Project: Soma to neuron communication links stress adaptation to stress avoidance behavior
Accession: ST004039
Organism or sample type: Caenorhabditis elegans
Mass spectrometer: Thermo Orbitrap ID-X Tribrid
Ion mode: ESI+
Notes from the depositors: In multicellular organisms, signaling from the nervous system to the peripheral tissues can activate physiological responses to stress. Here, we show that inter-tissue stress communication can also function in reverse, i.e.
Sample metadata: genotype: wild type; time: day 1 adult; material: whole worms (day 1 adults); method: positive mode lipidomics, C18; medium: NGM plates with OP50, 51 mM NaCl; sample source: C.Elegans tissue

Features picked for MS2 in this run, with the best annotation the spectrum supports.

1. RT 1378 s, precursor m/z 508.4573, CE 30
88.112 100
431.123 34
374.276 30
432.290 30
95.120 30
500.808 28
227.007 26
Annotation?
Unknown.

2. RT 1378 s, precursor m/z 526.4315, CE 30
133.086 100
89.059 83
177.112 31
327.201 30 C14H31O8+ (C13H29N lost)
134.090 9
69.080 7
What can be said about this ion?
Ion C27H60NO8+, likely [M+NH4]+ of C27H56O8; structure open. Likely class: Organooxygen compounds. Confidence 0.98.
Candidates for C27H56O8 [M+NH4]+, with the chance of each: 0.19 CCCCCCCCCCCCCOCCOCCOCCOCCOCCOCCOCCO; 0.10 CCCCCCCCCCCC(C)OCCOCCOCCOCCOCCOCCOCCO (in silico); 0.71 not listed

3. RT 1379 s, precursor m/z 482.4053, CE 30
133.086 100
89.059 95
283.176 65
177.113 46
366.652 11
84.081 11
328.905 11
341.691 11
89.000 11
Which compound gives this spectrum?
Ion C25H56NO7+, likely [M+NH4]+ of C25H52O7; structure open. Likely class: Organooxygen compounds. Confidence 0.92.
Candidates for C25H52O7 [M+NH4]+, with the chance of each: 0.28 CCCCCCCCCCCCCOCCOCCOCCOCCOCCOCCO; 0.06 CCCCCCCCCCCC(C)OCCOCCOCCOCCOCCOCCO (in silico); 0.66 not listed

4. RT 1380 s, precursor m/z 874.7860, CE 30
589.521 100
575.505 64
97.101 35 C7H13+
380.944 30
364.963 28
187.092 26
Best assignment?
triacylglycerol; TG 52:3; C55H100O6; [M+NH4]+.

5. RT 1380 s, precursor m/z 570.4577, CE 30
133.086 100 C6H13O3+
89.060 93 C4H9O2+
177.112 30 C8H17O4+
371.227 21 C16H35O9+ (C13H29N lost)
327.200 4 C14H31O8+
87.044 4 C4H7O2+
Annotation?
Ion C29H64NO9+, likely [M+NH4]+ of C29H60O9; structure open. Likely class: Organooxygen compounds. Confidence 0.96.
Candidates for C29H60O9 [M+NH4]+, with the chance of each: 0.26 CCCCCCCCCCCC(C)OCCOCCOCCOCCOCCOCCOCCOCCO; 0.14 CCCCCCCCCCCCCOCCOCCOCCOCCOCCOCCOCCOCCO; 0.04 CCCCCCCCCCC(CC)OCCOCCOCCOCCOCCOCCOCCOCCO (in silico); 0.03 CCCCCCC(CCCCCC)OCCOCCOCCOCCOCCOCCOCCOCCO (in silico); 0.53 not listed

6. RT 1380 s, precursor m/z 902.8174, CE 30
603.537 100
589.518 93 C38H69O4+
617.551 72
95.086 37 C7H11+
189.957 24
What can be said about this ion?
Level 3: TG 54:3 | C57H104O6 | [M+NH4]+. Only the total of carbons and double bonds is known.

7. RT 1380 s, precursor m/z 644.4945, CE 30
133.086 100 C6H13O3+
89.060 72 C4H9O2+
177.113 31 C8H17O4+
358.316 14
Best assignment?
Ion C32H70NO11+, likely [M+NH4]+ of C32H66O11; structure open. Likely class: Organooxygen compounds. Confidence 0.97.
Candidates for C32H66O11 [M+NH4]+, with the chance of each: 0.45 CCCCCCCCCCCCOCCOCCOCCOCCOCCOCCOCCOCCOCCOCCO; 0.03 CCCCCCCCCCCCC(O)COCCOCCOCCOCCOCCOCCOCCOCCOCCO; 0.52 not listed

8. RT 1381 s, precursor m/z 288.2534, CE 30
106.086 100 C4H12NO2+ (C12H22O lost)
88.076 44 C4H10NO+
227.201 24 C14H27O2+ (C2H7NO lost)
288.254 17 C16H34NO3+ precursor
What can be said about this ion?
[M+H]+ of Lauryl diethanolamide (C16H33NO3); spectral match. CCCCCCCCCCCC(=O)N(CCO)CCO Chain, branch and double-bond positions are not determined. Compound class: Lipids and lipid-like molecules / Fatty Acyls.

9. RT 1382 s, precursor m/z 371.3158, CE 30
129.055 100 C6H9O3+
111.044 33 C6H7O2+
290.307 28
66.006 27
101.060 26 C5H9O2+
Best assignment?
Ion formula C22H43O4+; adduct and structure open. Confidence 0.97.

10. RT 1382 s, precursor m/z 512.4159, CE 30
133.086 100 C6H13O3+
89.059 92 C4H9O2+
327.201 25 C14H31O8+ (C12H27N lost)
177.112 15 C8H17O4+
264.710 12
258.281 10
What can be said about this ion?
Ion C26H58NO8+, likely [M+NH4]+ of C26H54O8; structure open. Likely class: Organooxygen compounds. Confidence 0.96.
Candidates for C26H54O8 [M+NH4]+, with the chance of each: 0.30 Dodecylheptaglycol, CCCCCCCCCCCCOCCOCCOCCOCCOCCOCCOCCO; 0.05 CCCCCCCCCCC(C)OCCOCCOCCOCCOCCOCCOCCO (in silico); 0.65 not listed

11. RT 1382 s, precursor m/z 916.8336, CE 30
617.548 100 C40H73O4+
603.532 66 C39H71O4+
631.564 29 C41H75O4+
145.152 23
Identity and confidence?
Tentative composition C58H110NO6+.

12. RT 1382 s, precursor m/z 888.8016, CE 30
603.533 100 C39H71O4+
589.519 78 C38H69O4+
575.511 47
95.086 34 C7H11+
327.839 33
211.785 32
117.992 28
297.761 27
What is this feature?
Ion formula C56H106NO6+; adduct and structure open. Likely class: Glycerolipids. Confidence 0.99.

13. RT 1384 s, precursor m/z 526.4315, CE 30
133.086 100
89.060 94
327.201 43 C14H31O8+ (C13H29N lost)
177.113 25
239.149 10 C10H23O6+
168.999 10
163.889 8
346.216 8
62.048 7
91.071 7
79.082 7
Which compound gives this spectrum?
Ion C27H60NO8+, likely [M+NH4]+ of C27H56O8; structure open. Likely class: Organooxygen compounds. Confidence 0.97.
Candidates for C27H56O8 [M+NH4]+, with the chance of each: 0.19 CCCCCCCCCCCCCOCCOCCOCCOCCOCCOCCOCCO; 0.10 CCCCCCCCCCCC(C)OCCOCCOCCOCCOCCOCCOCCO (in silico); 0.71 not listed

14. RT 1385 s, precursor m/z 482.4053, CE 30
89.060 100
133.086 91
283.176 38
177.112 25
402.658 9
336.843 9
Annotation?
Ion C25H56NO7+, likely [M+NH4]+ of C25H52O7; structure open. Likely class: Organooxygen compounds. Confidence 0.93.
Candidates for C25H52O7 [M+NH4]+, with the chance of each: 0.28 CCCCCCCCCCCCCOCCOCCOCCOCCOCCOCCO; 0.06 CCCCCCCCCCCC(C)OCCOCCOCCOCCOCCOCCO (in silico); 0.66 not listed

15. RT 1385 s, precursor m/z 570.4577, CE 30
133.086 100 C6H13O3+
89.060 91 C4H9O2+
177.112 30 C8H17O4+
371.228 20 C16H35O9+ (C13H29N lost)
87.044 4 C4H7O2+
What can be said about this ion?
Ion C29H64NO9+, likely [M+NH4]+ of C29H60O9; structure open. Likely class: Organooxygen compounds. Confidence 0.96.
Candidates for C29H60O9 [M+NH4]+, with the chance of each: 0.26 CCCCCCCCCCCC(C)OCCOCCOCCOCCOCCOCCOCCOCCO; 0.14 CCCCCCCCCCCCCOCCOCCOCCOCCOCCOCCOCCOCCO; 0.04 CCCCCCCCCCC(CC)OCCOCCOCCOCCOCCOCCOCCOCCO (in silico); 0.03 CCCCCCC(CCCCCC)OCCOCCOCCOCCOCCOCCOCCOCCO (in silico); 0.53 not listed

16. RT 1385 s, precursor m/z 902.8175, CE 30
603.535 100 C39H71O4+
589.522 74
617.554 70
95.085 22 C7H11+
135.116 20 C10H15+
What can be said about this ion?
[M+NH4]+ of TG 54:3, C57H104O6 (rule-based lipid annotation).

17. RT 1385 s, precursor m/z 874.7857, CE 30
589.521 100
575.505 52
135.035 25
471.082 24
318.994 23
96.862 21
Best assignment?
[M+NH4]+ of TG 52:3, C55H100O6 (rule-based lipid annotation).

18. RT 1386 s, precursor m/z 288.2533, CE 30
106.086 100 C4H12NO2+ (C12H22O lost)
88.076 43 C4H10NO+
227.200 23 C14H27O2+ (C2H7NO lost)
288.254 16 C16H34NO3+ precursor
What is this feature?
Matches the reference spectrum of Lauryl diethanolamide. Formula C16H33NO3, ion [M+H]+, structure C(CO)N(CCO)C(=O)CCCCCCCCCCC. Chain isomers are possible. Compound class: Lipids and lipid-like molecules > Fatty Acyls.

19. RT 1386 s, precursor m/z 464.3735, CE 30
74.096 100 C4H12N+
88.112 8 C5H14N+
139.914 6
141.020 6
51.921 6
What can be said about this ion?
Ion formula C28H50NO4+; adduct and structure open. Confidence 0.92.

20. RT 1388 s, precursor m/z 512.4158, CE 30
133.086 100 C6H13O3+
89.060 77 C4H9O2+
327.201 24 C14H31O8+ (C12H27N lost)
177.112 22 C8H17O4+
256.263 13 C16H34NO+
214.861 11
169.887 9
Which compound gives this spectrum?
Ion C26H58NO8+, likely [M+NH4]+ of C26H54O8; structure open. Likely class: Organooxygen compounds. Confidence 0.95.
Candidates for C26H54O8 [M+NH4]+, with the chance of each: 0.30 Dodecylheptaglycol, CCCCCCCCCCCCOCCOCCOCCOCCOCCOCCOCCO; 0.05 CCCCCCCCCCC(C)OCCOCCOCCOCCOCCOCCOCCO (in silico); 0.65 not listed

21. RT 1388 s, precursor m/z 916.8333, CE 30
603.534 100 C39H71O4+
617.552 97
631.571 31
358.249 28 C23H34O3+•
472.951 28
219.790 27
198.793 26
Identity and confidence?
Lipid: TG 55:3 (C58H106O6, [M+NH4]+).

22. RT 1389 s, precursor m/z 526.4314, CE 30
133.086 100
89.060 79
327.201 27 C14H31O8+ (C13H29N lost)
177.112 23
343.126 8
131.905 7
91.067 6
57.903 6
135.838 6
What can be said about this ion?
Ion C27H60NO8+, likely [M+NH4]+ of C27H56O8; structure open. Likely class: Organooxygen compounds. Confidence 0.97.
Candidates for C27H56O8 [M+NH4]+, with the chance of each: 0.19 CCCCCCCCCCCCCOCCOCCOCCOCCOCCOCCOCCO; 0.10 CCCCCCCCCCCC(C)OCCOCCOCCOCCOCCOCCOCCO (in silico); 0.71 not listed

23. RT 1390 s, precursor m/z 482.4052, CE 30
89.060 100
133.086 99
283.175 55 C12H27O7+ (C13H29N lost)
177.112 25
100.094 10
235.978 10
193.195 10 C14H25+
338.282 10
351.650 9
299.700 9
Best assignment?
Ion C25H56NO7+, likely [M+NH4]+ of C25H52O7; structure open. Likely class: Organooxygen compounds. Confidence 0.92.
Candidates for C25H52O7 [M+NH4]+, with the chance of each: 0.28 CCCCCCCCCCCCCOCCOCCOCCOCCOCCOCCO; 0.06 CCCCCCCCCCCC(C)OCCOCCOCCOCCOCCOCCO (in silico); 0.66 not listed

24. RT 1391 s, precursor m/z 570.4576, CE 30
133.086 100 C6H13O3+
89.060 90 C4H9O2+
177.112 30 C8H17O4+
371.228 21 C16H35O9+ (C13H29N lost)
327.201 4 C14H31O8+
Identity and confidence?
Ion C29H64NO9+, likely [M+NH4]+ of C29H60O9; structure open. Likely class: Organooxygen compounds. Confidence 0.96.
Candidates for C29H60O9 [M+NH4]+, with the chance of each: 0.26 CCCCCCCCCCCC(C)OCCOCCOCCOCCOCCOCCOCCOCCO; 0.14 CCCCCCCCCCCCCOCCOCCOCCOCCOCCOCCOCCOCCO; 0.04 CCCCCCCCCCC(CC)OCCOCCOCCOCCOCCOCCOCCOCCO (in silico); 0.03 CCCCCCC(CCCCCC)OCCOCCOCCOCCOCCOCCOCCOCCO (in silico); 0.53 not listed

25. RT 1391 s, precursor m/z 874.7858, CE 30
589.519 100 C38H69O4+
575.503 59 C37H67O4+
508.698 28
505.700 25
137.168 25
746.612 23
What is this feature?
[M+NH4]+ of TG 52:3, C55H100O6 (rule-based lipid annotation).

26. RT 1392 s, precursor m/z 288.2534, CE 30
106.086 100 C4H12NO2+ (C12H22O lost)
88.076 42 C4H10NO+
227.200 24 C14H27O2+ (C2H7NO lost)
288.254 16 C16H34NO3+ precursor
Which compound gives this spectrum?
Level 2: Lauryl diethanolamide | C16H33NO3 | [M+H]+ | CCCCCCCCCCCC(=O)N(CCO)CCO Branching and double-bond position are not determined by this spectrum. Belongs to Fatty Acyls.

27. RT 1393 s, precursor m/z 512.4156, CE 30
89.060 100 C4H9O2+
133.086 92 C6H13O3+
327.201 33 C14H31O8+ (C12H27N lost)
177.114 26
120.054 11
What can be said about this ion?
Ion C26H58NO8+, likely [M+NH4]+ of C26H54O8; structure open. Likely class: Organooxygen compounds. Confidence 0.96.
Candidates for C26H54O8 [M+NH4]+, with the chance of each: 0.30 Dodecylheptaglycol, CCCCCCCCCCCCOCCOCCOCCOCCOCCOCCOCCO; 0.05 CCCCCCCCCCC(C)OCCOCCOCCOCCOCCOCCOCCO (in silico); 0.65 not listed

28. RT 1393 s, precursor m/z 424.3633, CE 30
239.149 100 C10H23O6+ (C12H27N lost)
133.086 58
89.060 57
88.112 46
98.928 43
What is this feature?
Ion formula C22H50NO6+; adduct and structure open. Likely class: Organooxygen compounds. Confidence 0.96.

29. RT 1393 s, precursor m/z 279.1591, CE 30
149.023 100 C8H5O3+ (C8H18O lost)
51.903 5
62.964 4
What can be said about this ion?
Ion formula C16H23O4+; adduct and structure open. Likely class: Benzene and substituted derivatives. Confidence 0.94.
Candidates for C16H22O4 [M+H]+, with the chance of each: 0.26 Dibutyl phthalate, CCCCOC(=O)c1ccccc1C(=O)OCCCC; 0.05 Diisobutyl phthalate, CC(C)COC(=O)c1ccccc1C(=O)OCC(C)C; 0.05 Octyl hydrogen phthalate, CCCCCCCCOC(=O)c1ccccc1C(=O)O; 0.64 not listed
